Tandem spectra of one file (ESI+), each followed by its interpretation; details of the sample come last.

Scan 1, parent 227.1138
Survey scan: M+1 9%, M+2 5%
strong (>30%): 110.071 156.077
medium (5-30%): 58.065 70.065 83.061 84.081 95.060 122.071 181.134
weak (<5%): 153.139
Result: C9H15N4O3+; most likely C9H14N4O3 as [M+H]+. No structure assigned. (p = 1.00). RT 13.0 min. CE 50.
Ranked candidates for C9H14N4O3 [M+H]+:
Alanylhistidine, CC(N)C(=O)NC(Cc1cnc[nH]1)C(=O)O 0.45
Carnosine, NCCC(=O)NC(Cc1cnc[nH]1)C(=O)O 0.04
none of these 0.51
Peak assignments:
156.077 C6H10N3O2+ loss of C3H5NO
122.071 C6H8N3+ loss of C3H7NO3
110.071 C5H8N3+ loss of C4H7NO3
95.060 C5H7N2+ loss of C4H8N2O3
84.081 C5H10N+ loss of C4H5N3O3
83.061 C4H7N2+ loss of C5H8N2O3
70.065 C4H8N+ loss of C5H7N3O3
58.065 C3H8N+ loss of C6H7N3O3

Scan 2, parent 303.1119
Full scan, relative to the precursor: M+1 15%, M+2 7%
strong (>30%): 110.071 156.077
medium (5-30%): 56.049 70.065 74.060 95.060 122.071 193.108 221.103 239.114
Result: C11H19N4O4S+; most likely C11H18N4O4S as [M+H]+. No structure assigned. (p = 0.99). RT 13.2 min. CE 50.
Ranked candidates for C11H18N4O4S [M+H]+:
CS(=O)CCC(N)C(=O)NC(Cc1cnc[nH]1)C(=O)O (in silico) 0.22
none of these 0.78
Peak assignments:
239.114 C10H15N4O3+ loss of CH4OS
221.103 C10H13N4O2+ loss of CH6O2S
193.108 C9H13N4O+ loss of C2H6O3S
156.077 C6H10N3O2+ loss of C5H9NO2S
122.071 C6H8N3+ loss of C5H11NO4S
110.071 C5H8N3+ loss of C6H11NO4S
95.060 C5H7N2+
74.060 C3H8NO+
70.065 C4H8N+
56.049 C3H6N+

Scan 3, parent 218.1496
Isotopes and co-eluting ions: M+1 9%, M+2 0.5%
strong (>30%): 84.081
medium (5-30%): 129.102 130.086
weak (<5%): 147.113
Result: Composition C9H20N3O3+; not identified further. Class: Carboxylic acids and derivatives. (p = 1.00). RT 14.0 min. CE 50.
Peak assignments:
147.113 C6H15N2O2+ loss of C3H5NO
130.086 C6H12NO2+ loss of C3H8N2O
129.102 C6H13N2O+ loss of C3H7NO2
84.081 C5H10N+ loss of C4H10N2O3

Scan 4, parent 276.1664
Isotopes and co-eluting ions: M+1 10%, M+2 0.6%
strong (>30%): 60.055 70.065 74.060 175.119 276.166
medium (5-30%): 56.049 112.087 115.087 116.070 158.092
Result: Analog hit: Valylarginine | CC(C)C(N)C(=O)NC(CCCN=C(N)N)C(=O)O | [M+H]+ | delta +1.9793 | +O -CH2. Likely C10H21N5O4, observed as [M+H]+. The formula is firmer than the structure. RT 13.9 min. CE 50.
Peak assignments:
276.166 precursor
175.119 C6H15N4O2+ loss of C4H7NO2
158.092 C6H12N3O2+ loss of C4H10N2O2
116.070 C5H10NO2+ loss of C5H12N4O2
115.087 C5H11N2O+ loss of C5H11N3O3
112.087 C5H10N3+ loss of C5H12N2O4
74.060 C3H8NO+
70.065 C4H8N+

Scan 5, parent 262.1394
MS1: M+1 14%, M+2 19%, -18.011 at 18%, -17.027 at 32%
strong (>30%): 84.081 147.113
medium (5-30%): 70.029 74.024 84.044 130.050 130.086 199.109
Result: C10H20N3O5+; most likely C10H19N3O5 as [M+H]+. No structure assigned. Class: Carboxylic acids and derivatives. (p = 0.99). RT 12.8 min. CE 50.
Ranked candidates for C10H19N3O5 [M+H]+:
N6-beta-Aspartyllysine, NC(CCCCNC(=O)CC(N)C(=O)O)C(=O)O 0.14
none of these 0.86
Peak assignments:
147.113 C6H15N2O2+ loss of C4H5NO3
130.086 C6H12NO2+ loss of C4H8N2O3
130.050 C5H8NO3+ loss of C5H12N2O2
84.081 C5H10N+ loss of C5H10N2O5
84.044 C4H6NO+ loss of C6H14N2O4
74.024 C2H4NO2+ loss of C8H16N2O3
70.029 C3H4NO+ loss of C7H16N2O4

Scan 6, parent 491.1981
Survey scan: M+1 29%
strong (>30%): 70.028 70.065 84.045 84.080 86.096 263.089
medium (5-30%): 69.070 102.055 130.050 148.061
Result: C19H31N4O11+; most likely C19H30N4O11 as [M+H]+. No structure assigned. (p = 0.96). RT 12.9 min. CE 50.
Ranked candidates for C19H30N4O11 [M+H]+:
CC(C)CC(N)C(=O)NC(CC(=O)O)C(=O)NC(CC(=O)O)C(=O)NC(CCC(=O)O)C(=O)O (in silico) 0.13
Asp-Leu-Glu-Asp, CC(C)CC(NC(=O)C(N)CC(=O)O)C(=O)NC(CCC(=O)O)C(=O)NC(CC(=O)O)C(=O)O 0.05
CCC(C)C(N)C(=O)NC(CC(=O)O)C(=O)NC(CC(=O)O)C(=O)NC(CCC(=O)O)C(=O)O (in silico) 0.03
none of these 0.79
Peak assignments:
263.089 C12H13N3O4+•
148.061 C5H10NO4+
130.050 C5H8NO3+
102.055 C4H8NO2+
86.096 C5H12N+
84.080 C5H10N+
84.045 C4H6NO+
70.065 C4H8N+
70.028 C3H4NO+
69.070 C5H9+

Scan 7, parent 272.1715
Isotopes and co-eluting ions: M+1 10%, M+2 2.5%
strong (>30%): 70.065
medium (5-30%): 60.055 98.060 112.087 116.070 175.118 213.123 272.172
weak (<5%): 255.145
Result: C11H22N5O3+; most likely C11H21N5O3 as [M+H]+. No structure assigned. Class: Carboxylic acids and derivatives. (p = 0.99). RT 13.2 min. CE 50.
Ranked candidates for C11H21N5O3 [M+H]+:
NC(N)=NCCCC(N)C(=O)N1CCCC1C(=O)O 0.40
Prolylarginine, N=C(N)NCCCC(NC(=O)C1CCCN1)C(=O)O 0.07
none of these 0.53
Peak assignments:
272.172 precursor
255.145 C11H19N4O3+ loss of NH3
213.123 C10H17N2O3+ loss of CH5N3
175.118 C6H15N4O2+ loss of C5H7NO
116.070 C5H10NO2+ loss of C6H12N4O
112.087 C5H10N3+ loss of C6H12N2O3
98.060 C5H8NO+ loss of C6H14N4O2
70.065 C4H8N+

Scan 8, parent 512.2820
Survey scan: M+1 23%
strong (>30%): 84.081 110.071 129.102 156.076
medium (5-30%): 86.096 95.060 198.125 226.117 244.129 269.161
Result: C22H38N7O7+; most likely C22H37N7O7 as [M+H]+. No structure assigned. (p = 0.99). RT 13.2 min. CE 50.
Peak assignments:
269.161 C12H21N4O3+
244.129 C10H18N3O4+
226.117 C8H14N6O2+•
156.076 C6H10N3O2+
129.102 C6H13N2O+
110.071 C5H8N3+
95.060 C5H7N2+
86.096 C5H12N+
84.081 C5H10N+

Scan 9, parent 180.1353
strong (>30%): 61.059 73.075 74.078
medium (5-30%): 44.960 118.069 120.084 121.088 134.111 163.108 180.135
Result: Unassigned. RT 13.0 min. CE 50.

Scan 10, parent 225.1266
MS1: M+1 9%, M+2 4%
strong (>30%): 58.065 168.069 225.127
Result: Composition C8H21N2O3S+; not identified further. (p = 1.00). RT 13.3 min. CE 50.
Peak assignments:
225.127 precursor
168.069 C5H14NO3S+ loss of C3H7N
58.065 C3H8N+ loss of C5H13NO3S

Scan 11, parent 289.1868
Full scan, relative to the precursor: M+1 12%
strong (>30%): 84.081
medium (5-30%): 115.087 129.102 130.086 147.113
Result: C12H25N4O4+; most likely C12H24N4O4 as [M+H]+. No structure assigned. (p = 0.99). RT 13.6 min. CE 50.
Ranked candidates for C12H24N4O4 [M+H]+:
alanylalanyllysine, CC(N)C(=O)NC(C)C(=O)NC(CCCCN)C(=O)O 0.42
none of these 0.58
Peak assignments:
147.113 C6H15N2O2+ loss of C6H10N2O2
130.086 C6H12NO2+ loss of C6H13N3O2
129.102 C6H13N2O+ loss of C6H12N2O3
115.087 C5H11N2O+ loss of C7H14N2O3
84.081 C5H10N+

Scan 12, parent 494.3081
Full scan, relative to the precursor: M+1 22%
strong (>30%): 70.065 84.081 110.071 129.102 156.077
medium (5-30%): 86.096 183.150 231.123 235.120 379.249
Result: C23H40N7O5+; most likely C23H39N7O5 as [M+H]+. No structure assigned. (p = 1.00). RT 13.4 min. CE 50.
Peak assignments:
235.120 C13H17NO3+•
183.150 C10H19N2O+
156.077 C6H10N3O2+
129.102 C6H13N2O+
110.071 C5H8N3+
86.096 C5H12N+
84.081 C5H10N+
70.065 C4H8N+

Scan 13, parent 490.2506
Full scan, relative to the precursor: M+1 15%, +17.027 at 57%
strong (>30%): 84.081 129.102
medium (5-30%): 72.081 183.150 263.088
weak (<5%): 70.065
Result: C20H36N5O9+; most likely C20H35N5O9 as [M+H]+. No structure assigned. (p = 1.00). RT 13.4 min. CE 50.
Peak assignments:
263.088 C9H15N2O7+
183.150 C10H19N2O+
129.102 C6H13N2O+
84.081 C5H10N+
72.081 C4H10N+
70.065 C4H8N+

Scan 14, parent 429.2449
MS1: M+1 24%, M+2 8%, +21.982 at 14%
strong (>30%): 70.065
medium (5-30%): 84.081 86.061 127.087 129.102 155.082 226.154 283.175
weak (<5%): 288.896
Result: C18H33N6O6+; most likely C18H32N6O6 as [M+H]+. No structure assigned. (p = 1.00). RT 13.1 min. CE 50.
Peak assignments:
155.082 C7H11N2O2+
129.102 C6H13N2O+
127.087 C6H11N2O+
86.061 C4H8NO+
84.081 C5H10N+
70.065 C4H8N+

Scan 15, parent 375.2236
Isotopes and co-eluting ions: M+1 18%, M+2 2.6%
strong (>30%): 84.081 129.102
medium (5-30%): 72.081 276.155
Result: C16H31N4O6+; most likely C16H30N4O6 as [M+H]+. No structure assigned. (p = 0.98). RT 13.4 min. CE 50.
Ranked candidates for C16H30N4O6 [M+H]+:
Lys-Glu-Val, CC(C)C(NC(=O)C(CCC(=O)O)NC(=O)C(N)CCCCN)C(=O)O 0.49
Glu-Lys-Val, CC(C)C(NC(=O)C(CCCCN)NC(=O)C(N)CCC(=O)O)C(=O)O 0.04
none of these 0.47
Peak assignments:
276.155 C11H22N3O5+ loss of C5H9NO
129.102 C6H13N2O+
84.081 C5H10N+
72.081 C4H10N+

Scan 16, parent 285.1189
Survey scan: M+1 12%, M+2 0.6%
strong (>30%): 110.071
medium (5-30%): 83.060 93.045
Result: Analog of N-Acetylhistidine (CC(=O)NC(Cc1cnc[nH]1)C(=O)O); mass difference +87.0320, +C3H5NO2. That gives C11H16N4O5 ([M+H]+). The link is tentative. RT 13.5 min. CE 50.
Peak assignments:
110.071 C5H8N3+ loss of C6H9NO5
93.045 C5H5N2+ loss of C6H12N2O5
83.060 C4H7N2+

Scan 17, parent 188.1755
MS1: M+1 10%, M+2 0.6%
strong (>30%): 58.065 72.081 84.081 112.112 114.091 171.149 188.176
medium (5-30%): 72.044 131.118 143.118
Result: C9H21N3O, seen as [M+H]+. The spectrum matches N8-Acetylspermidine, CC(O)=NCCCCNCCCN (MSI level 2). RT 13.1 min. CE 50.
Peak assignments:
188.176 precursor
171.149 C9H19N2O+ loss of NH3
143.118 C7H15N2O+ loss of C2H7N
131.118 C6H15N2O+ from *NCCCCN=C(C)O
114.091 C6H12NO+ from *CCCCN=C(C)O
112.112 C7H14N+ loss of C2H8N2O
84.081 C5H10N+ loss of C4H12N2O
72.081 C4H10N+ loss of C5H12N2O
72.044 C3H6NO+ loss of C6H16N2
58.065 C3H8N+ loss of C6H14N2O

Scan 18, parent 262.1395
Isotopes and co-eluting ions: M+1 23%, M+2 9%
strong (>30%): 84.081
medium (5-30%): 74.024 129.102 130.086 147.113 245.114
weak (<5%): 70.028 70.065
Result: C10H20N3O5+; most likely C10H19N3O5 as [M+H]+. No structure assigned. (p = 1.00). RT 13.7 min. CE 50.
Ranked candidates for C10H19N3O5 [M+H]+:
Aspartylysine, NCCCCC(NC(=O)CC(N)C(=O)O)C(=O)O 0.48
Alpha-Aspartyl-lysine, NCCCCC(NC(=O)C(N)CC(=O)O)C(=O)O 0.03
none of these 0.49
Peak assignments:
245.114 C10H17N2O5+ loss of NH3
147.113 C6H15N2O2+ loss of C4H5NO3
130.086 C6H12NO2+ loss of C4H8N2O3
129.102 C6H13N2O+ loss of C4H7NO4
84.081 C5H10N+ loss of C5H10N2O5
74.024 C2H4NO2+ loss of C8H16N2O3
70.065 C4H8N+ loss of C6H12N2O5
70.028 C3H4NO+ loss of C7H16N2O4

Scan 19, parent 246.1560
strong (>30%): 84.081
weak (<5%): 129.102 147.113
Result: C9H20N5O3+; most likely C9H19N5O3 as [M+H]+. No structure assigned. (p = 0.92). RT 13.1 min. CE 50.
Peak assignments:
147.113 C6H15N2O2+ loss of C3H5N3O
129.102 C6H13N2O+ loss of C3H7N3O2
84.081 C5H10N+ loss of C4H10N4O3

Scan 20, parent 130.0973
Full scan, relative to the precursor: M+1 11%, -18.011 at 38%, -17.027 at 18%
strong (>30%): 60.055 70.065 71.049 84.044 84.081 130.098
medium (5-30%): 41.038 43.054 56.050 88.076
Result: C5H12N3O+; most likely C5H11N3O as [M+H]+. No structure assigned. (p = 0.95). RT 13.0 min. CE 50.
Ranked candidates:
4-guanidinobutanal, N=C(N)NCCCC=O as [M+H]+ 0.34
1-(diaminomethylidene)pyrrolidin-1-ium-2-ol, NC(N)=[N+]1CCCC1O as [M+H]+ 0.11
none of these 0.55
Peak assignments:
130.098 precursor
88.076 C4H10NO+ loss of CH2N2
84.044 C4H6NO+ loss of CH6N2
71.049 C4H7O+ loss of CH5N3
70.065 C4H8N+ loss of CH4N2O
56.050 C3H6N+ loss of C2H6N2O
43.054 C3H7+ loss of C2H5N3O
41.038 C3H5+ loss of C2H7N3O

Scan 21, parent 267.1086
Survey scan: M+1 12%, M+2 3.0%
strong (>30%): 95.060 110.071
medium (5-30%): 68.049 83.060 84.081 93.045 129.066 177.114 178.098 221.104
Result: C11H15N4O4+; most likely C11H14N4O4 as [M+H]+. No structure assigned. Class: Carboxylic acids and derivatives. (p = 0.85). RT 12.9 min. CE 50.
Ranked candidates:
O=C1CCC(C(=O)NC(Cc2cnc[nH]2)C(=O)O)N1 as [M+H]+ 0.17
gamma-Glu-His, NC(CCC(=O)NC(Cc1cnc[nH]1)C(=O)O)C(=O)O as [M+H-H2O]+ 0.07
none of these 0.76
Peak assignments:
221.104 C10H13N4O2+ loss of CH2O2
178.098 C9H12N3O+ loss of C2H3NO3
177.114 C9H13N4+ loss of C2H2O4
129.066 C5H9N2O2+ loss of C6H6N2O2
110.071 C5H8N3+ loss of C6H7NO4
95.060 C5H7N2+ loss of C6H8N2O4
93.045 C5H5N2+ loss of C6H10N2O4
84.081 C5H10N+ loss of C6H5N3O4
83.060 C4H7N2+ loss of C7H8N2O4
68.049 C4H6N+ loss of C7H9N3O4

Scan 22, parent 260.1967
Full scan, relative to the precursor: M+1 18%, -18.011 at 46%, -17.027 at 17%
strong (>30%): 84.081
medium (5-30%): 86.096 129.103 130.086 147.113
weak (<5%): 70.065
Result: C12H26N3O3+; most likely C12H25N3O3 as [M+H]+. No structure assigned. (p = 0.98). RT 13.6 min. CE 50.
Peak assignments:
147.113 C6H15N2O2+ loss of C6H11NO
130.086 C6H12NO2+ loss of C6H14N2O
129.103 C6H13N2O+ loss of C6H13NO2
86.096 C5H12N+ loss of C7H14N2O3
84.081 C5H10N+ loss of C7H16N2O3
70.065 C4H8N+ loss of C8H18N2O3

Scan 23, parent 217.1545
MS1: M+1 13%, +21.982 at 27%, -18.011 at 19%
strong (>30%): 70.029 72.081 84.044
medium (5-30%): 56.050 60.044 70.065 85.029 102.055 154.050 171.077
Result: C10H21N2O3+; most likely C10H20N2O3 as [M+H]+. No structure assigned. (p = 0.91). RT 12.8 min. CE 50.
Peak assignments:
102.055 C4H8NO2+ loss of C6H13NO
85.029 C4H5O2+ loss of C6H16N2O
84.044 C4H6NO+ loss of C6H15NO2
72.081 C4H10N+ loss of C6H11NO3
70.065 C4H8N+ loss of C6H13NO3
70.029 C3H4NO+ loss of C7H17NO2
60.044 C2H6NO+ loss of C8H15NO2
56.050 C3H6N+ loss of C7H15NO3

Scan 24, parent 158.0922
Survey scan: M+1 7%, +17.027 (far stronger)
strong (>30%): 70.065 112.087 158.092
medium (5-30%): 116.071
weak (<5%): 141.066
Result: Composition C6H12N3O2+; not identified further. May be an in-source fragment. (p = 1.00). RT 13.0 min. CE 50.
Peak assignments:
158.092 precursor
141.066 C6H9N2O2+ loss of NH3
116.071 C5H10NO2+ loss of CH2N2
112.087 C5H10N3+ loss of CH2O2
70.065 C4H8N+ loss of C2H4N2O2

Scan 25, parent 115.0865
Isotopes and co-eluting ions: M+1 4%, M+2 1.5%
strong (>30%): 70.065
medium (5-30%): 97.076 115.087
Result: Composition C5H11N2O+; not identified further. (p = 1.00). RT 13.7 min. CE 50.
Ranked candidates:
3-aminopiperidin-2-one, NC1CCCNC1=O as [M+H]+ 0.27
Ornithine, NCCCC(N)C(=O)O as [M+H-H2O]+ 0.27
prolinamide, NC(=O)C1CCCN1 as [M+H]+ 0.07
none of these 0.39
Peak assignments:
115.087 precursor
97.076 C5H9N2+ loss of H2O
70.065 C4H8N+ loss of CH3NO

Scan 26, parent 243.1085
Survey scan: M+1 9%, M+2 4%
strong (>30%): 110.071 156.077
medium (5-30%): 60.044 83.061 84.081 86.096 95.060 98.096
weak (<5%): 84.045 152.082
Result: Tentative: Ser-His (C9H14N4O4, [M+H]+), NC(CO)C(=O)NC(Cc1cnc[nH]1)C(=O)O, or a close isomer. RT 13.9 min. CE 50.
Peak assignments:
156.077 C6H10N3O2+ loss of C3H5NO2
152.082 C7H10N3O+ loss of C2H5NO3
110.071 C5H8N3+ loss of C4H7NO4
95.060 C5H7N2+ loss of C4H8N2O4
83.061 C4H7N2+ loss of C5H8N2O4
60.044 C2H6NO+ loss of C7H9N3O3

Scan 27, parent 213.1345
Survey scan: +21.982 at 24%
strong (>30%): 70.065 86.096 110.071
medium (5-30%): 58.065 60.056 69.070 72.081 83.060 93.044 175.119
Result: C9H17N4O2+; most likely C9H16N4O2 as [M+H]+. No structure assigned. (p = 0.92). RT 12.9 min. CE 50.
Ranked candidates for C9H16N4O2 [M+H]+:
3-aminopropyl (2S)-2-amino-3-(1H-imidazol-5-yl)propanoate, NCCCOC(=O)C(N)Cc1cnc[nH]1 0.13
NC(Cc1cnc[nH]1)C(=O)NCCCO (in silico) 0.06
none of these 0.81
Peak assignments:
175.119 C6H15N4O2+ loss of C3H2
110.071 C5H8N3+ loss of C4H9NO2
93.044 C5H5N2+ loss of C4H12N2O2
86.096 C5H12N+ loss of C4H5N3O2
83.060 C4H7N2+ loss of C5H10N2O2
72.081 C4H10N+ loss of C5H7N3O2
70.065 C4H8N+ loss of C5H9N3O2
69.070 C5H9+ loss of C4H8N4O2
58.065 C3H8N+ loss of C6H9N3O2

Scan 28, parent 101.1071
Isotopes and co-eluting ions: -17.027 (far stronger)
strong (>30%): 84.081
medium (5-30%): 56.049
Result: C5H13N2+; most likely C5H12N2 as [M+H]+. No structure assigned. (p = 0.99). RT 13.3 min. CE 50.
Ranked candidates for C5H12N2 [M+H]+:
piperidin-3-amine, NC1CCCNC1 0.17
piperidin-4-amine, NC1CCNCC1 0.12
NCC1CCCN1 0.11
none of these 0.60
Peak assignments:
84.081 C5H10N+ loss of NH3
56.049 C3H6N+ loss of C2H7N

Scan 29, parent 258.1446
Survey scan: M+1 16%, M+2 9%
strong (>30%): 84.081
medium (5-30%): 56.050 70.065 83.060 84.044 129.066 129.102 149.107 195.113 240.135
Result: Composition C11H20N3O4+; not identified further. (p = 0.99). RT 13.5 min. CE 50.
Ranked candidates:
PyroGlu-Lys, NCCCCC(NC(=O)C1CCC(=O)N1)C(=O)O as [M+H]+ 0.07
gamma-Glutamyllysine, NCCCCC(NC(=O)CCC(N)C(=O)O)C(=O)O as [M+H-H2O]+ 0.04
none of these 0.89
Peak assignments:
240.135 C11H18N3O3+ loss of H2O
195.113 C10H15N2O2+ loss of CH5NO2
149.107 C9H13N2+ loss of C2H7NO4
129.102 C6H13N2O+ loss of C5H7NO3
129.066 C5H9N2O2+ loss of C6H11NO2
84.081 C5H10N+ loss of C6H10N2O4
84.044 C4H6NO+ loss of C7H14N2O3
83.060 C4H7N2+ loss of C7H13NO4
70.065 C4H8N+ loss of C7H12N2O4
56.050 C3H6N+

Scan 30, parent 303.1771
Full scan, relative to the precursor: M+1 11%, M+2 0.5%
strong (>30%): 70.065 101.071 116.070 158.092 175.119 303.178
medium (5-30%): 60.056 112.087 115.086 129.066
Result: Composition C11H23N6O4+; not identified further. (p = 1.00). RT 13.5 min. CE 50.
Peak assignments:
303.178 precursor
175.119 C6H15N4O2+ loss of C5H8N2O2
158.092 C6H12N3O2+ loss of C5H11N3O2
129.066 C5H9N2O2+ loss of C6H14N4O2
116.070 C5H10NO2+ loss of C6H13N5O2
115.086 C5H11N2O+ loss of C6H12N4O3
112.087 C5H10N3+ loss of C6H13N3O4
101.071 C4H9N2O+
70.065 C4H8N+

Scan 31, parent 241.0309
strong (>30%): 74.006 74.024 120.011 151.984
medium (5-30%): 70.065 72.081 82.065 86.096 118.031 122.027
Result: Tentative: Cystine (C6H12N2O4S2, [M+H]+), C(=O)(O)C(N)CSSCC(N)C(=O)O, or a close isomer. RT 13.4 min. CE 50.
Peak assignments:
151.984 C3H6NO2S2+ loss of C3H7NO2
122.027 C3H8NO2S+ loss of C3H5NO2S
120.011 C3H6NO2S+ loss of C3H7NO2S
74.024 C2H4NO2+ loss of C4H9NO2S2
74.006 C2H4NS+ loss of C4H9NO4S

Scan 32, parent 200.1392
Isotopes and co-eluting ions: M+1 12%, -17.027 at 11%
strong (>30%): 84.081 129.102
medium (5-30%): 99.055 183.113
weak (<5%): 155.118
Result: Composition C9H18N3O2+; not identified further. (p = 0.99). RT 13.9 min. CE 50.
Peak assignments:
183.113 C9H15N2O2+ loss of NH3
155.118 C8H15N2O+ loss of CH3NO
129.102 C6H13N2O+ loss of C3H5NO
99.055 C4H7N2O+ loss of C5H11NO
84.081 C5H10N+ loss of C4H8N2O2

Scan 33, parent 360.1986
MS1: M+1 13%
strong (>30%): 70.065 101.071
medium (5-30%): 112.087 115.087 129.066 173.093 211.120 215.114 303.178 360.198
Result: C13H26N7O5+; most likely C13H25N7O5 as [M+H]+. No structure assigned. (p = 0.94). RT 13.9 min. CE 50.
Peak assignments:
360.198 precursor
303.178 C11H23N6O4+ loss of C2H3NO
215.114 C8H15N4O3+ loss of C5H11N3O2
173.093 C7H13N2O3+ loss of C6H13N5O2
129.066 C5H9N2O2+
115.087 C5H11N2O+
112.087 C5H10N3+
101.071 C4H9N2O+
70.065 C4H8N+

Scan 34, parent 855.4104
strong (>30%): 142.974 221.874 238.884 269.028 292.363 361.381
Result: Unassigned. RT 13.3 min. CE 50.

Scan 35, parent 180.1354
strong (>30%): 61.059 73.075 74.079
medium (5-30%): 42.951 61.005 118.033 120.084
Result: Unknown. RT 13.1 min. CE 50.

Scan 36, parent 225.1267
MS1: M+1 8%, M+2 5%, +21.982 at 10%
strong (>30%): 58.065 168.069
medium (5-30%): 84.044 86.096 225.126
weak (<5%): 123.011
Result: Composition C8H21N2O3S+; not identified further. (p = 1.00). RT 13.7 min. CE 50.
Peak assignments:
225.126 precursor
168.069 C5H14NO3S+ loss of C3H7N
123.011 C3H7O3S+ loss of C5H14N2
86.096 C5H12N+ loss of C3H9NO3S
84.044 C4H6NO+ loss of C4H15NO2S
58.065 C3H8N+ loss of C5H13NO3S

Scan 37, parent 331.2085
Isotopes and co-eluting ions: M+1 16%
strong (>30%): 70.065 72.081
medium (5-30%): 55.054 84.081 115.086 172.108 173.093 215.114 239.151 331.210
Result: C13H27N6O4+; most likely C13H26N6O4 as [M+H]+. No structure assigned. (p = 0.99). RT 13.4 min. CE 50.
Peak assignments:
331.210 precursor
239.151 C11H19N4O2+ loss of C2H8N2O2
215.114 C8H15N4O3+ loss of C5H12N2O
172.108 C7H14N3O2+ loss of C6H13N3O2
115.086 C5H11N2O+
84.081 C5H10N+
72.081 C4H10N+
70.065 C4H8N+
55.054 C4H7+

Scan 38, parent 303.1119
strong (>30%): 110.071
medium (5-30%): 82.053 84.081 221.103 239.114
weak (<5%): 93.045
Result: C11H19N4O4S+; most likely C11H18N4O4S as [M+H]+. No structure assigned. (p = 0.97). RT 12.8 min. CE 50.
Ranked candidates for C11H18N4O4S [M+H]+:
CS(=O)CCC(NC(=O)C(N)Cc1cnc[nH]1)C(=O)O 0.25
none of these 0.75
Peak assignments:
239.114 C10H15N4O3+ loss of CH4OS
221.103 C10H13N4O2+ loss of CH6O2S
110.071 C5H8N3+ loss of C6H11NO4S
93.045 C5H5N2+
84.081 C5H10N+

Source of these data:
Organism: Escherichia coli
MS platform: Thermo Orbitrap Exploris 240
Strain: clinical isolate
Dose: 4x MIC
Time: 2 h
Material: culture supernatant
Study: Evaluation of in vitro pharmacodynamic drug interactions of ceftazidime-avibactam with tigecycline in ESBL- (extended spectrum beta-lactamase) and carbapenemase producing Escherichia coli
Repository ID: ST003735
